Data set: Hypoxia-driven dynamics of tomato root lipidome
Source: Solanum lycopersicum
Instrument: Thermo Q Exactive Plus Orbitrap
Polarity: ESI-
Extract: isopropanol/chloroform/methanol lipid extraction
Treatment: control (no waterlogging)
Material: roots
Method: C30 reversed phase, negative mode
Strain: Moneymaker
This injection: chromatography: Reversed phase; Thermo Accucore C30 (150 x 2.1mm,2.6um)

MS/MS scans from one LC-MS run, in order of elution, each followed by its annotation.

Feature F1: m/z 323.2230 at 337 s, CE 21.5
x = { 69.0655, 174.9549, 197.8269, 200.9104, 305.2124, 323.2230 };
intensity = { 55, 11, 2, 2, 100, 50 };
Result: Composition C19H31O4-; not identified further.
Assigned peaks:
m/z 323.2230 C19H31O4- (precursor)
m/z 305.2124 C19H29O3- loss of H2O

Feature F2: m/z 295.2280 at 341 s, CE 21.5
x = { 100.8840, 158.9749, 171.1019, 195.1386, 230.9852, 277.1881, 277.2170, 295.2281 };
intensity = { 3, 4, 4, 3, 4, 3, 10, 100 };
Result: Composition C18H31O3-; not identified further. Likely class: Fatty Acyls.
Assigned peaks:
m/z 295.2281 C18H31O3- (precursor)
m/z 277.2170 C18H29O2- loss of H2O
m/z 195.1386 C12H19O2-
m/z 171.1019 C9H15O3-

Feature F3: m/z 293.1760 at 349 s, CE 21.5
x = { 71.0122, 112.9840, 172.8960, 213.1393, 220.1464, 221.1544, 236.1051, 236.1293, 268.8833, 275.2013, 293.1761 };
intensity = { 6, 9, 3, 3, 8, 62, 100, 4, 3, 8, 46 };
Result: C17H25O4-; most likely C17H26O4 as [M-H]-. No structure assigned.
Assigned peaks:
m/z 293.1761 C17H25O4- (precursor)
m/z 236.1051 C13H16O4-•
m/z 221.1544 C14H21O2- loss of C3H4O2
Candidates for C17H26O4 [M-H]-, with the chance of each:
CC(C)(C)C1=CC(O)(CCC(=O)O)C=C(C(C)(C)C)C1=O (0.37)
CCOC(=O)C1=CC(O)(C(C)(C)C)C(=O)C(C(C)(C)C)=C1 (0.04)
(3,5-ditert-butyl-4-hydroxyphenyl) 3-hydroxypropanoate, CC(C)(C)c1cc(OC(=O)CCO)cc(C(C)(C)C)c1O (0.04)
other (0.55)

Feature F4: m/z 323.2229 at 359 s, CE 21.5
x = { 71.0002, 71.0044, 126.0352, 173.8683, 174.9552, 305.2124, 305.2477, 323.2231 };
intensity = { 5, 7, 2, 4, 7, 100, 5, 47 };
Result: Composition C19H31O4-; not identified further.
Assigned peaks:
m/z 323.2231 C19H31O4- (precursor)
m/z 305.2124 C19H29O3- loss of H2O

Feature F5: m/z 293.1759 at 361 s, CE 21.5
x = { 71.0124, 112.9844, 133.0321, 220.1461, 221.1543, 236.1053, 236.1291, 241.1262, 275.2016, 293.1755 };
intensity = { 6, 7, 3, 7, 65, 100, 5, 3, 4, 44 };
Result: C17H25O4-; most likely C17H26O4 as [M-H]-. No structure assigned.
Assigned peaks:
m/z 293.1755 C17H25O4- (precursor)
m/z 236.1053 C13H16O4-•
m/z 221.1543 C14H21O2- loss of C3H4O2
Candidates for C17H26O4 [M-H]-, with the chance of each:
CC(C)(C)C1=CC(O)(CCC(=O)O)C=C(C(C)(C)C)C1=O (0.37)
CCOC(=O)C1=CC(O)(C(C)(C)C)C(=O)C(C(C)(C)C)=C1 (0.04)
(3,5-ditert-butyl-4-hydroxyphenyl) 3-hydroxypropanoate, CC(C)(C)c1cc(OC(=O)CCO)cc(C(C)(C)C)c1O (0.04)
other (0.55)

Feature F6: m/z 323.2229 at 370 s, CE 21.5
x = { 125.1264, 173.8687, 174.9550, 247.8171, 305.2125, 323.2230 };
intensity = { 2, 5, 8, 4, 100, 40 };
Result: Composition C19H31O4-; not identified further.
Assigned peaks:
m/z 323.2230 C19H31O4- (precursor)
m/z 305.2125 C19H29O3- loss of H2O

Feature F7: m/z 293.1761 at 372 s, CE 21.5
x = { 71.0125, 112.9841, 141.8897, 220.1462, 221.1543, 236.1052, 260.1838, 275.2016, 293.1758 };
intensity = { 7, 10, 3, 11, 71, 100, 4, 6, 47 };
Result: C17H25O4-; most likely C17H26O4 as [M-H]-. No structure assigned.
Assigned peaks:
m/z 293.1758 C17H25O4- (precursor)
m/z 236.1052 C13H16O4-•
m/z 221.1543 C14H21O2- loss of C3H4O2
m/z 220.1462 C14H20O2-•
Candidates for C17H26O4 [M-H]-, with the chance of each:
CC(C)(C)C1=CC(O)(CCC(=O)O)C=C(C(C)(C)C)C1=O (0.37)
CCOC(=O)C1=CC(O)(C(C)(C)C)C(=O)C(C(C)(C)C)=C1 (0.04)
(3,5-ditert-butyl-4-hydroxyphenyl) 3-hydroxypropanoate, CC(C)(C)c1cc(OC(=O)CCO)cc(C(C)(C)C)c1O (0.04)
other (0.55)

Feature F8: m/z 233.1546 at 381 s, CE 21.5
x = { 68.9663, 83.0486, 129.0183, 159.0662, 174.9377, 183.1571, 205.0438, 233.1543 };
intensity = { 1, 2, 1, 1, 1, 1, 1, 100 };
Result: No confident match or formula.

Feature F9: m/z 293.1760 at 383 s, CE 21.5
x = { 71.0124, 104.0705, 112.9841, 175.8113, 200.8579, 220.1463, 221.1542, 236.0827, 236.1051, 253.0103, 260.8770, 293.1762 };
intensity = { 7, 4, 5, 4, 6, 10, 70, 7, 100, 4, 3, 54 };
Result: C17H25O4-; most likely C17H26O4 as [M-H]-. No structure assigned.
Assigned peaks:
m/z 293.1762 C17H25O4- (precursor)
m/z 236.1051 C13H16O4-•
m/z 221.1542 C14H21O2- loss of C3H4O2
Candidates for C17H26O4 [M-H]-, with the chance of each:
CC(C)(C)C1=CC(O)(CCC(=O)O)C=C(C(C)(C)C)C1=O (0.37)
CCOC(=O)C1=CC(O)(C(C)(C)C)C(=O)C(C(C)(C)C)=C1 (0.04)
(3,5-ditert-butyl-4-hydroxyphenyl) 3-hydroxypropanoate, CC(C)(C)c1cc(OC(=O)CCO)cc(C(C)(C)C)c1O (0.04)
other (0.55)

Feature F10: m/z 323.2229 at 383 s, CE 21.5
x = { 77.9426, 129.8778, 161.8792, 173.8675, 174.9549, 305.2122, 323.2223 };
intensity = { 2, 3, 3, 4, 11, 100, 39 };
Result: Composition C19H31O4-; not identified further.
Assigned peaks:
m/z 323.2223 C19H31O4- (precursor)
m/z 305.2122 C19H29O3- loss of H2O

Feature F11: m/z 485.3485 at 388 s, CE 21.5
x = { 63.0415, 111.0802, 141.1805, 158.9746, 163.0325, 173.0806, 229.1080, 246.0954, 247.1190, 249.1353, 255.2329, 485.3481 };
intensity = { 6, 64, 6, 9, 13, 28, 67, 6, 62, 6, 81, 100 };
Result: Composition C27H49O7-; not identified further. Likely class: Glycerolipids.
Assigned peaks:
m/z 485.3481 C27H49O7- (precursor)
m/z 255.2329 C16H31O2-
m/z 249.1353 C11H21O6-
m/z 247.1190 C11H19O6-
m/z 229.1080 C11H17O5-

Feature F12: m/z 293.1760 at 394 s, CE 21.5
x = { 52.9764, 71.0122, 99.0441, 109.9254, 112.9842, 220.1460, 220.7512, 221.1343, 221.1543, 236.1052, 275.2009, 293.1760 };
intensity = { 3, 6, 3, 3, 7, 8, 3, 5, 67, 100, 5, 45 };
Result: C17H25O4-; most likely C17H26O4 as [M-H]-. No structure assigned.
Assigned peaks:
m/z 293.1760 C17H25O4- (precursor)
m/z 236.1052 C13H16O4-•
m/z 221.1543 C14H21O2- loss of C3H4O2
m/z 221.1343 C17H17- loss of H8O4
Candidates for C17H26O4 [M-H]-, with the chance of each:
CC(C)(C)C1=CC(O)(CCC(=O)O)C=C(C(C)(C)C)C1=O (0.37)
CCOC(=O)C1=CC(O)(C(C)(C)C)C(=O)C(C(C)(C)C)=C1 (0.04)
(3,5-ditert-butyl-4-hydroxyphenyl) 3-hydroxypropanoate, CC(C)(C)c1cc(OC(=O)CCO)cc(C(C)(C)C)c1O (0.04)
other (0.55)

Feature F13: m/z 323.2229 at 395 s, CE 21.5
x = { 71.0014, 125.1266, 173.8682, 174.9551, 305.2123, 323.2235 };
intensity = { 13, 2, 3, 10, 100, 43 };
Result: Composition C19H31O4-; not identified further.
Assigned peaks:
m/z 323.2235 C19H31O4- (precursor)
m/z 305.2123 C19H29O3- loss of H2O

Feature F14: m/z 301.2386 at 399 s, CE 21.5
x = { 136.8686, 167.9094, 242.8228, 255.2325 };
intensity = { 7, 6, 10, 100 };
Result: Composition C17H33O4-; not identified further. Likely class: Fatty Acyls.
Assigned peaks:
m/z 255.2325 C16H31O2- loss of CH2O2

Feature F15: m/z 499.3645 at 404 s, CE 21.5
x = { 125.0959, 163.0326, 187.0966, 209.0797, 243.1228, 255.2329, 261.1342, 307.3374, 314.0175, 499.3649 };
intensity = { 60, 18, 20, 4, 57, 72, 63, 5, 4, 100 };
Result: Composition C28H51O7-; not identified further. Likely class: Glycerolipids.
Assigned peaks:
m/z 499.3649 C28H51O7- (precursor)
m/z 307.3374 C22H43-
m/z 261.1342 C12H21O6-
m/z 255.2329 C16H31O2-
m/z 243.1228 C12H19O5-
m/z 187.0966 C9H15O4-

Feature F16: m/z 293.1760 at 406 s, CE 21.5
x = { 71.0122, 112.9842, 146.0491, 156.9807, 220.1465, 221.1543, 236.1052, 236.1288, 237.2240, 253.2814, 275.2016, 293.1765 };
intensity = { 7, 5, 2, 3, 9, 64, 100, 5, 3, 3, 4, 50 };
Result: C17H25O4-; most likely C17H26O4 as [M-H]-. No structure assigned.
Assigned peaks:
m/z 293.1765 C17H25O4- (precursor)
m/z 236.1052 C13H16O4-•
m/z 221.1543 C14H21O2- loss of C3H4O2
Candidates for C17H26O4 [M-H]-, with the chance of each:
CC(C)(C)C1=CC(O)(CCC(=O)O)C=C(C(C)(C)C)C1=O (0.37)
CCOC(=O)C1=CC(O)(C(C)(C)C)C(=O)C(C(C)(C)C)=C1 (0.04)
(3,5-ditert-butyl-4-hydroxyphenyl) 3-hydroxypropanoate, CC(C)(C)c1cc(OC(=O)CCO)cc(C(C)(C)C)c1O (0.04)
other (0.55)

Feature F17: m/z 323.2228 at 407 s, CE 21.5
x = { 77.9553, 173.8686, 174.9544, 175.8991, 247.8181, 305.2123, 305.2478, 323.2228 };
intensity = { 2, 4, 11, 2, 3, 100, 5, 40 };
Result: Composition C19H31O4-; not identified further.
Assigned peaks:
m/z 323.2228 C19H31O4- (precursor)
m/z 305.2123 C19H29O3- loss of H2O

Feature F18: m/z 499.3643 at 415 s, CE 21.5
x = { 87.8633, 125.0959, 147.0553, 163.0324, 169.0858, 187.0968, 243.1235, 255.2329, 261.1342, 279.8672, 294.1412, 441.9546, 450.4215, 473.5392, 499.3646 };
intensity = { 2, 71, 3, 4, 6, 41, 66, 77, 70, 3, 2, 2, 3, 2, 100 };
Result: Composition C28H51O7-; not identified further. Likely class: Glycerolipids.
Assigned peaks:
m/z 499.3646 C28H51O7- (precursor)
m/z 261.1342 C12H21O6-
m/z 255.2329 C16H31O2-
m/z 243.1235 C12H19O5-
m/z 187.0968 C9H15O4-

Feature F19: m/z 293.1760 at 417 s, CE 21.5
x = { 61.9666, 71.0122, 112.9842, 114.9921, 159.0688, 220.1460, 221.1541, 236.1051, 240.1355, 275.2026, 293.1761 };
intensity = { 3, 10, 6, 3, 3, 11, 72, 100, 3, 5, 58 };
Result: C17H25O4-; most likely C17H26O4 as [M-H]-. No structure assigned.
Assigned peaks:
m/z 293.1761 C17H25O4- (precursor)
m/z 236.1051 C13H16O4-•
m/z 221.1541 C14H21O2- loss of C3H4O2
m/z 220.1460 C14H20O2-•
Candidates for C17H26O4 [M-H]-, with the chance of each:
CC(C)(C)C1=CC(O)(CCC(=O)O)C=C(C(C)(C)C)C1=O (0.37)
CCOC(=O)C1=CC(O)(C(C)(C)C)C(=O)C(C(C)(C)C)=C1 (0.04)
(3,5-ditert-butyl-4-hydroxyphenyl) 3-hydroxypropanoate, CC(C)(C)c1cc(OC(=O)CCO)cc(C(C)(C)C)c1O (0.04)
other (0.55)

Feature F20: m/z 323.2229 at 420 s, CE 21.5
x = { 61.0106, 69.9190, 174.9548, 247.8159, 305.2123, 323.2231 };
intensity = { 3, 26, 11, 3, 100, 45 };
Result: Composition C19H31O4-; not identified further.
Assigned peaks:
m/z 323.2231 C19H31O4- (precursor)
m/z 305.2123 C19H29O3- loss of H2O

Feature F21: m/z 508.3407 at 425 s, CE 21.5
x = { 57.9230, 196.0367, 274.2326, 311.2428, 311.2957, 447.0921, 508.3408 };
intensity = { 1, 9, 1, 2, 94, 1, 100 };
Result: Level 3: LPE 20:0 | C25H52NO7P | [M-H]-.
Assigned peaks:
m/z 508.3408 C25H51NO7P- (precursor)
m/z 311.2957 C20H39O2-

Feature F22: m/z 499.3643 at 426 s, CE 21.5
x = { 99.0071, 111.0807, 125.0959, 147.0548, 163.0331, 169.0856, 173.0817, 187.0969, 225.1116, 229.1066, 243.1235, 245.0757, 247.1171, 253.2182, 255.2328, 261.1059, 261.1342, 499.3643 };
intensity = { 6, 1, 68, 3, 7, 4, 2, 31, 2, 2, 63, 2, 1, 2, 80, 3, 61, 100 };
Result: Composition C28H51O7-; not identified further. Likely class: Glycerolipids.
Assigned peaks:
m/z 499.3643 C28H51O7- (precursor)
m/z 261.1342 C12H21O6-
m/z 255.2328 C16H31O2-
m/z 243.1235 C12H19O5-
m/z 187.0969 C9H15O4-

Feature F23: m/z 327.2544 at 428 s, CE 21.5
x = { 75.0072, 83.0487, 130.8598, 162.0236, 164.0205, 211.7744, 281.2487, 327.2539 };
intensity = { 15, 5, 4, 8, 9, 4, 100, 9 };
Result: Composition C19H35O4-; not identified further. Likely class: Fatty Acyls.
Assigned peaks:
m/z 327.2539 C19H35O4- (precursor)
m/z 281.2487 C18H33O2- loss of CH2O2

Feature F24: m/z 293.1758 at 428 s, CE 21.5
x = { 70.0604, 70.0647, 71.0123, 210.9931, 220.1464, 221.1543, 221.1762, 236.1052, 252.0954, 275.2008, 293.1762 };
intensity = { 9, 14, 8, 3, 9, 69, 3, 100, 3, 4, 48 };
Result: C17H25O4-; most likely C17H26O4 as [M-H]-. No structure assigned.
Assigned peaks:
m/z 293.1762 C17H25O4- (precursor)
m/z 236.1052 C13H16O4-•
m/z 221.1543 C14H21O2- loss of C3H4O2
Candidates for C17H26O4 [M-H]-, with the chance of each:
CC(C)(C)C1=CC(O)(CCC(=O)O)C=C(C(C)(C)C)C1=O (0.36)
CCOC(=O)C1=CC(O)(C(C)(C)C)C(=O)C(C(C)(C)C)=C1 (0.04)
(3,5-ditert-butyl-4-hydroxyphenyl) 3-hydroxypropanoate, CC(C)(C)c1cc(OC(=O)CCO)cc(C(C)(C)C)c1O (0.04)
other (0.56)

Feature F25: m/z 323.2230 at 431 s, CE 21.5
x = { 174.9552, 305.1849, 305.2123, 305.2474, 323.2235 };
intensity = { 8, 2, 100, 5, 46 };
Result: Composition C19H31O4-; not identified further.
Assigned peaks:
m/z 323.2235 C19H31O4- (precursor)
m/z 305.2123 C19H29O3- loss of H2O

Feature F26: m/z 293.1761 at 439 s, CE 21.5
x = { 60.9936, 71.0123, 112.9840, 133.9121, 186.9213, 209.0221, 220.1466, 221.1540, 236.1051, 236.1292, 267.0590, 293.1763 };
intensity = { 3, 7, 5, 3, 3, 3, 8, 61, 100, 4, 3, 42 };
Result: Composition C17H25O4-; not identified further.
Assigned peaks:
m/z 293.1763 C17H25O4- (precursor)
m/z 236.1051 C13H16O4-•
m/z 221.1540 C14H21O2- loss of C3H4O2

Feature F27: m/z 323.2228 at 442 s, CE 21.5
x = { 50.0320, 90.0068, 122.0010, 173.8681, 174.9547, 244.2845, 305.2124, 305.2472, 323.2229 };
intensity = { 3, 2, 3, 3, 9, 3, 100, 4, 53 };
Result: Composition C19H31O4-; not identified further.
Assigned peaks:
m/z 323.2229 C19H31O4- (precursor)
m/z 305.2124 C19H29O3- loss of H2O

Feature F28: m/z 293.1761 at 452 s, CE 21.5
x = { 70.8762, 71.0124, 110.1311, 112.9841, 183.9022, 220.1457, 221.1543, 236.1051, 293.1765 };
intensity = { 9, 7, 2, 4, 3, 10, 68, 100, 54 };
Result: C17H25O4-; most likely C17H26O4 as [M-H]-. No structure assigned.
Assigned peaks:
m/z 293.1765 C17H25O4- (precursor)
m/z 236.1051 C13H16O4-•
m/z 221.1543 C14H21O2- loss of C3H4O2
Candidates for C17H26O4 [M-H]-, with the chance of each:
CC(C)(C)C1=CC(O)(CCC(=O)O)C=C(C(C)(C)C)C1=O (0.37)
CCOC(=O)C1=CC(O)(C(C)(C)C)C(=O)C(C(C)(C)C)=C1 (0.04)
(3,5-ditert-butyl-4-hydroxyphenyl) 3-hydroxypropanoate, CC(C)(C)c1cc(OC(=O)CCO)cc(C(C)(C)C)c1O (0.04)
other (0.55)

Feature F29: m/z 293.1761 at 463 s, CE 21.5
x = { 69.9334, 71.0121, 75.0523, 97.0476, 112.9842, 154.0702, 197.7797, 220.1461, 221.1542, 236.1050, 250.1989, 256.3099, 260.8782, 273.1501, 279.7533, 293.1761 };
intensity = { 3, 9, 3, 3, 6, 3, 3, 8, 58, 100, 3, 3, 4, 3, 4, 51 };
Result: C17H25O4-; most likely C17H26O4 as [M-H]-. No structure assigned.
Assigned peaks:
m/z 293.1761 C17H25O4- (precursor)
m/z 236.1050 C13H16O4-•
m/z 221.1542 C14H21O2- loss of C3H4O2
Candidates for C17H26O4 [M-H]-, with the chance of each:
CC(C)(C)C1=CC(O)(CCC(=O)O)C=C(C(C)(C)C)C1=O (0.37)
CCOC(=O)C1=CC(O)(C(C)(C)C)C(=O)C(C(C)(C)C)=C1 (0.04)
(3,5-ditert-butyl-4-hydroxyphenyl) 3-hydroxypropanoate, CC(C)(C)c1cc(OC(=O)CCO)cc(C(C)(C)C)c1O (0.04)
other (0.55)
